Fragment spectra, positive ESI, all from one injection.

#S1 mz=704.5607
184.074|100 565.552|19 313.275|18 [C19H37O3+] 308.287|16 390.273|15 224.162|15 339.289|15 [C21H39O3+] 169.205|14
605.558|14 263.237|13 [C18H31O+]
ID: Lipid: PC O-31:1 (C39H78NO7P, [M+H]+). RT = 548 s

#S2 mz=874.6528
689.645|100 [C45H85O4+] 184.072|64 204.084|36 352.263|33 691.633|31 523.224|25 690.657|24 311.208|21 [C14H31O7+]
451.793|21 553.505|20
ID: Level 3: PS 42:1 | C48H92NO10P | [M+H]+. RT = 798 s

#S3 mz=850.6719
850.674|100 [C50H93NO7P+ precursor] 184.074|32 708.508|20 [C41H73O7P+•] 124.093|20 671.614|19 264.272|18 350.277|17 227.205|16
659.394|16 662.619|16
ID: ether phosphatidylcholine; PC O-42:5; C50H92NO7P; [M+H]+. RT = 734 s

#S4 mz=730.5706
184.073|100 339.288|57 [C21H39O3+] 337.273|22 [C21H37O3+] 392.290|21 591.562|19 338.277|17 589.552|12 340.292|10
353.307|9 [C22H41O3+] 111.066|7
ID: Ion formula C41H81NO7P+; adduct and structure open. Confidence 1.00. RT = 538 s

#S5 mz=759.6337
184.074|100 759.636|16 [C43H88N2O6P+ precursor] 204.089|12 [C11H12N2O2+•] 185.080|8 339.288|8 [C21H39O3+] 138.055|7 [C7H8NO2+] 580.548|5 [C40H70NO+] 169.073|5
89.059|5 406.346|5
ID: Fragments are those of a sphingomyelin. Mass fits SM 38:1;O2, C43H87N2O6P, as [M+H]+. RT = 487 s

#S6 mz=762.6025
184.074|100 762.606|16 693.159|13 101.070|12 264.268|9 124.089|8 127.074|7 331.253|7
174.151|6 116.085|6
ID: [M+H]+ of PC 34:0, C42H84NO8P (rule-based lipid annotation). Only the total of carbons and double bonds is known. RT = 697 s

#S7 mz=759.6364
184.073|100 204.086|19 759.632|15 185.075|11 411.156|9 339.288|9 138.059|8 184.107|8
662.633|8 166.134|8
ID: Fragments are those of a sphingomyelin. Mass fits SM 38:1;O2, C43H87N2O6P, as [M+H]+. RT = 459 s

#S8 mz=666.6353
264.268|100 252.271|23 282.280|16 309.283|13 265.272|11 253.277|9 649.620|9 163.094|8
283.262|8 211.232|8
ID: Unknown. RT = 567 s

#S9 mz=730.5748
184.073|100 339.292|73 [C24H37N+•] 337.274|54 [C21H37O3+] 589.558|43 [C39H73O3+] 392.292|25 [C20H43NO4P+] 340.296|24 85.099|22 590.559|22
294.313|21 480.522|19
ID: Ion formula C41H81NO7P+; adduct and structure open. Class: Glycerophospholipids. Confidence 0.92. RT = 603 s

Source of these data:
Mass spectrometer: maXis
Run type: blank
Dataset: CF Sputum vs. Food
Keywords: sputum
